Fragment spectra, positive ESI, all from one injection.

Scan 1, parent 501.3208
- 109.101, 26 (C8H13+)
- 145.099, 35
- 149.096, 66 (C10H13O+)
- 159.115, 25
- 161.130, 33
- 171.116, 23 (C13H15+)
- 173.133, 27 (C13H17+)
- 175.147, 100 (C13H19+)
- 185.132, 47 (C14H17+)
- 187.149, 64 (C14H19+)
- 197.116, 28 (C11H17O3+)
- 199.148, 29 (C15H19+)
- 201.163, 33 (C15H21+)
- 205.160, 27
- 211.138, 33
- 213.163, 32 (C16H21+)
- 217.160, 35
- 231.139, 45
- 232.144, 28
- 233.151, 64
- 245.153, 46 (C16H21O2+)
- 371.255, 26
- 391.299, 23 (C28H39O+)
- 399.247, 28
- 419.296, 58 (C29H39O2+ (loss of CH6O4))
- 437.309, 30
- 455.316, 48 (C29H43O4+ (loss of CH2O2))
- 483.307, 58
Call: Ion formula C30H45O6+; adduct and structure open. Confidence 1.00. RT = 5.6 min

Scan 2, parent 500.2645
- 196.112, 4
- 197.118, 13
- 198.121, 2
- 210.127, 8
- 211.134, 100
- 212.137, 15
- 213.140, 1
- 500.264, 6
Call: No annotation. RT = 4.8 min

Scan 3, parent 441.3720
- 95.086, 41 (C7H11+)
- 107.086, 48 (C8H11+)
- 109.101, 50 (C8H13+)
- 119.086, 41 (C9H11+)
- 121.101, 62 (C9H13+)
- 123.117, 24 (C9H15+)
- 133.102, 55 (C10H13+)
- 135.117, 62 (C10H15+)
- 145.100, 29 (C11H13+)
- 147.117, 54 (C11H15+)
- 149.133, 52 (C11H17+)
- 159.116, 45 (C12H15+)
- 161.132, 93 (C12H17+)
- 163.147, 98 (C12H19+)
- 173.133, 47 (C13H17+)
- 175.147, 79 (C13H19+)
- 177.163, 45 (C13H21+)
- 187.147, 36 (C14H19+)
- 189.163, 55 (C14H21+)
- 201.164, 57 (C15H21+)
- 203.179, 100 (C15H23+)
- 215.179, 81 (C16H23+)
- 221.189, 25 (C15H25O+)
- 229.194, 99 (C17H25+)
- 247.206, 28 (C17H27O+)
- 257.227, 27 (C19H29+)
- 269.228, 26
- 423.362, 48 (C30H47O+ (loss of H2O))
Call: Neutral formula C30H48O2 ([M+H]+); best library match Soyaspongenol C, SMILES CC1(C)C=CC2(C)CCC3(C)C(=CCC4C5(C)CCC(O)C(C)(CO)C5CCC43C)C2C1. Class: Lipids and lipid-like molecules > Prenol lipids. RT = 7.3 min

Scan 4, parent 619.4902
- 269.935, 1
- 290.932, 2
- 291.940, 1
- 321.239, 100 (C18H34NaO3+)
- 322.244, 22
- 323.247, 3
- 331.955, 3
- 351.959, 2
- 352.942, 1
- 373.966, 1
- 393.971, 6
- 395.968, 1
- 413.978, 5
- 415.972, 3
- 455.987, 4
- 457.981, 1
- 475.995, 5
- 477.989, 10
- 478.983, 1
- 540.006, 21
- 541.012, 2
- 558.016, 7
Call: Ion formula C36H68NaO6+; adduct and structure open. Confidence 0.90. RT = 7.3 min

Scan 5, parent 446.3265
- 109.102, 3
- 119.049, 8 (C8H7O+)
- 123.042, 4
- 124.053, 3
- 136.075, 100 (C8H10NO+)
- 137.057, 3
- 137.077, 7
- 143.086, 3
- 147.045, 9
- 148.049, 3
- 158.011, 3
- 161.139, 4
- 165.055, 82 (C9H9O3+)
- 166.058, 8
- 173.974, 3
- 182.079, 42
- 183.089, 8
- 187.894, 2
- 190.161, 3
- 193.156, 3
- 265.253, 3
- 272.958, 2
- 310.845, 2
- 317.176, 3
- 374.165, 2
- 384.302, 3
- 443.337, 9
- 444.334, 5
Call: Ion formula C27H44NO4+; adduct and structure open. Likely class: Carboxylic acids and derivatives. Confidence 1.00. RT = 7.6 min

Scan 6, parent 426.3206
- 107.086, 3 (C8H11+)
- 133.102, 3 (C10H13+)
- 145.101, 4 (C11H13+)
- 147.116, 5
- 159.117, 5 (C12H15+)
- 161.132, 4 (C12H17+)
- 173.133, 3 (C13H17+)
- 185.133, 4 (C14H17+)
- 199.148, 7 (C15H19+)
- 207.137, 3
- 211.149, 3 (C16H19+)
- 213.163, 13 (C16H21+)
- 215.178, 4 (C16H23+)
- 227.178, 5 (C17H23+)
- 245.153, 11
- 247.170, 7
- 254.202, 3
- 255.211, 3
- 259.168, 3
- 261.186, 7
- 273.185, 3
- 319.242, 3
- 337.251, 6 (C24H33O+ (loss of H11NO4))
- 355.263, 100 (C24H35O2+ (loss of H9NO3))
- 356.266, 26
- 357.269, 3
- 373.273, 13 (C24H37O3+ (loss of 2 H2O + NH3))
- 374.278, 3
Call: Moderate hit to cholic acid, CC(CCC(=O)O)C1CCC2C3C(O)CC4CC(O)CCC4(C)C3CC(O)C12C; C24H40O5 as [M+NH4]+. The formula is firmer than the structure. Class: Lipids and lipid-like molecules / Steroids and steroid derivatives. RT = 5.2 min

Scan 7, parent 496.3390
- 86.098, 3
- 98.985, 1
- 104.107, 15 (C5H14NO+)
- 105.111, 1
- 124.999, 8 (C2H6O4P+)
- 184.073, 100 (C5H15NO4P+)
- 185.078, 6
- 211.139, 1
- 239.233, 1
- 258.108, 3
- 313.275, 4
- 478.334, 3
- 479.325, 1
- 496.337, 15 (C24H51NO7P+ (precursor))
Call: LPC 16:0, C24H50NO7P, [M+H]+; lysophosphatidylcholine by its class-specific fragments. RT = 6.6 min

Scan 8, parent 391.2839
- 105.071, 15
- 107.085, 8 (C8H11+)
- 119.085, 10 (C9H11+)
- 121.100, 11 (C9H13+)
- 131.086, 12 (C10H11+)
- 133.100, 23
- 135.117, 16 (C10H15+)
- 145.101, 16 (C11H13+)
- 147.117, 23 (C11H15+)
- 159.117, 69 (C12H15+)
- 161.132, 24 (C12H17+)
- 173.133, 19 (C13H17+)
- 177.128, 13 (C12H17O+)
- 185.134, 14
- 195.138, 10 (C12H19O2+)
- 199.149, 20 (C15H19+)
- 201.163, 9 (C15H21+)
- 207.136, 8
- 213.163, 18 (C16H21+)
- 227.180, 8 (C17H23+)
- 241.193, 8
- 247.170, 8
- 255.208, 7
- 319.240, 8
- 337.251, 31 (C24H33O+ (loss of 3 H2O))
- 355.262, 100 (C24H35O2+ (loss of 2 H2O))
- 356.265, 21
- 373.272, 14 (C24H37O3+ (loss of H2O))
Call: C24H39O4+; most likely C24H38O4 as [M+H]+. No structure assigned. Likely class: Steroids and steroid derivatives. Confidence 0.81. RT = 5.0 min.
Candidates, with the chance of each: CC(CCC(=O)O)C1CCC2C3CC(=O)C4CC(O)CCC4(C)C3CCC12C as [M+H]+, p=16% | 3beta,7beta-Dihydroxychol-5-en-24-oic Acid, CC(CCC(=O)O)C1CCC2C3C(O)C=C4CC(O)CCC4(C)C3CCC12C as [M+H]+, p=6% | Muricholic acid, CC(CCC(=O)O)C1CCC2C3C(O)C(O)C4CC(O)CCC4(C)C3CCC12C as [M+H-H2O]+, p=4% | 12alpha-hydroxy-3-oxo-5beta-cholan-24-oate, CC(CCC(=O)O)C1CCC2C3CCC4CC(=O)CCC4(C)C3CC(O)C12C as [M+H]+, p=4% | something else, p=70%

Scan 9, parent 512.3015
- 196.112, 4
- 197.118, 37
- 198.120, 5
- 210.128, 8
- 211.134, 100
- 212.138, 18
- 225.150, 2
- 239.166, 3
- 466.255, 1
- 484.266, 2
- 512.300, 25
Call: Not annotated. RT = 7.4 min

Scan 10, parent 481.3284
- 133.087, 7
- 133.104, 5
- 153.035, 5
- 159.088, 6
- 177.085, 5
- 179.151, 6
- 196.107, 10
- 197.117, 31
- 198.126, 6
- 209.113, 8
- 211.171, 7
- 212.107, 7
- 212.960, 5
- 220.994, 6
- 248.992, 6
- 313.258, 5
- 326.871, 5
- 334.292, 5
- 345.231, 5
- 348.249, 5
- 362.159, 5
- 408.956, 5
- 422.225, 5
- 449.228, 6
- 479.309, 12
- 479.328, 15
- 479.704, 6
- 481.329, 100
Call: Not annotated. RT = 6.4 min

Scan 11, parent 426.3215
- 119.086, 6 (C9H11+)
- 133.100, 6
- 145.104, 4
- 147.117, 15 (C11H15+)
- 148.119, 4
- 157.100, 4
- 159.118, 9
- 161.132, 8 (C12H17+)
- 187.148, 5 (C14H19+)
- 199.146, 5
- 207.137, 8 (C13H19O2+)
- 211.148, 7 (C16H19+)
- 213.165, 6
- 221.152, 5
- 223.170, 5
- 225.163, 6 (C17H21+)
- 231.174, 7
- 245.154, 8
- 247.169, 19
- 259.168, 6
- 261.185, 9
- 319.240, 4
- 337.253, 7 (C24H33O+ (loss of H11NO4))
- 355.262, 100 (C24H35O2+ (loss of H9NO3))
- 356.266, 19
- 371.261, 6
- 373.274, 34 (C24H37O3+ (loss of 2 H2O + NH3))
- 374.277, 9
Call: Formula C24H40O5, ion [M+NH4]+. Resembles cholic acid (CC(CCC(=O)O)C1CCC2C3C(O)CC4CC(O)CCC4(C)C3CC(O)C12C) but not peak for peak; possibly an isomer. (Steroids and steroid derivatives). RT = 5.2 min

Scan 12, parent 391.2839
- 105.070, 15 (C8H9+)
- 107.086, 14 (C8H11+)
- 119.085, 14 (C9H11+)
- 121.101, 12 (C9H13+)
- 131.085, 11 (C10H11+)
- 133.100, 27 (C10H13+)
- 135.117, 17 (C10H15+)
- 145.101, 19 (C11H13+)
- 147.116, 20 (C11H15+)
- 149.132, 11 (C11H17+)
- 157.101, 10 (C12H13+)
- 159.116, 67 (C12H15+)
- 161.132, 22 (C12H17+)
- 173.131, 19
- 177.127, 13 (C12H17O+)
- 185.132, 16 (C14H17+)
- 187.148, 9 (C14H19+)
- 195.138, 14 (C12H19O2+)
- 199.148, 31 (C15H19+)
- 201.163, 10 (C15H21+)
- 213.163, 22 (C16H21+)
- 215.178, 10
- 227.182, 11
- 319.240, 10 (C24H31+ (loss of H8O4))
- 337.252, 23 (C24H33O+ (loss of 3 H2O))
- 355.263, 100 (C24H35O2+ (loss of 2 H2O))
- 356.266, 19
- 373.275, 19 (C24H37O3+ (loss of H2O))
Call: C24H39O4+; most likely C24H38O4 as [M+H]+. No structure assigned. Likely class: Steroids and steroid derivatives. Confidence 0.80. RT = 5.0 min.
Candidates for C24H38O4 [M+H]+, with the chance of each: CC(CCC(=O)O)C1CCC2C3CC(=O)C4CC(O)CCC4(C)C3CCC12C, p=9% | 3beta,7beta-Dihydroxychol-5-en-24-oic Acid, CC(CCC(=O)O)C1CCC2C3C(O)C=C4CC(O)CCC4(C)C3CCC12C, p=5% | something else, p=86%

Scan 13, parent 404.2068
- 83.051, 3
- 85.028, 5 (C4H5O2+)
- 91.055, 3
- 93.071, 24 (C7H9+)
- 94.074, 4
- 102.048, 2
- 103.052, 4
- 105.070, 100 (C8H9+)
- 106.073, 9
- 111.044, 10 (C6H7O2+)
- 116.971, 1
- 117.061, 1
- 119.049, 5 (C8H7O+)
- 121.065, 76 (C8H9O+)
- 122.069, 10
- 129.054, 13 (C6H9O3+)
- 137.139, 2
- 140.950, 2
- 143.087, 2
- 147.063, 4
- 147.088, 2
- 148.071, 2
- 150.020, 1
- 163.075, 2
- 201.172, 2
- 225.159, 2
- 257.042, 2
- 335.240, 2
Call: C22H30NO6+; most likely C22H26O6 as [M+NH4]+. No structure assigned. Confidence 0.93. RT = 5.3 min.
Candidates for C22H26O6 [M+NH4]+, with the chance of each: Cc1ccc(C2OC3COC(c4ccc(C)cc4)OC3C(C(O)CO)O2)cc1, p=47% | Cc1ccc(C2OCC(C(O)C(O)C3COC(c4ccc(C)cc4)O3)O2)cc1, p=9% | Cc1ccccc1C1OC2COC(c3ccccc3C)OC2C(C(O)CO)O1, p=4% | Cc1ccc(C2OCC(C3OC(c4ccc(C)cc4)OC3C(O)CO)O2)cc1, p=3% | something else, p=37%

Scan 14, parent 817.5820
- 147.116, 1
- 149.134, 2
- 159.117, 6 (C12H15+)
- 161.131, 3
- 173.131, 3
- 181.125, 2
- 185.129, 2
- 193.119, 2
- 199.146, 2
- 207.140, 3
- 213.165, 3
- 235.168, 2
- 241.157, 1
- 245.152, 1
- 247.171, 2
- 295.244, 2
- 313.217, 3
- 319.239, 2
- 337.253, 12 (C24H33O+)
- 338.256, 2
- 343.264, 2
- 353.249, 1
- 355.263, 100 (C24H35O2+)
- 356.266, 28
- 357.269, 4
- 373.274, 49 (C24H37O3+)
- 374.278, 13
- 375.280, 2
Call: Ion formula C48H81O10+; adduct and structure open. Likely class: Steroids and steroid derivatives. Confidence 1.00. RT = 4.8 min.
Candidates for C24H40O5 [2M+H]+, with the chance of each: cholic acid, CC(CCC(=O)O)C1CCC2C3C(O)CC4CC(O)CCC4(C)C3CC(O)C12C, p=30% | something else, p=70%

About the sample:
Species: Mus musculus
MS platform: impact
Study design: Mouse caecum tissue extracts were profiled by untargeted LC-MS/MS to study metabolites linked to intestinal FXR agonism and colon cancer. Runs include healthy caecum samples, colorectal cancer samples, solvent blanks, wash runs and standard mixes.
Run details: material: caecum tissue; health: healthy; extract: methanol-water (1:1); method: C18 RP-UHPLC, Bruker Maxis Impact, positive ESI
Title: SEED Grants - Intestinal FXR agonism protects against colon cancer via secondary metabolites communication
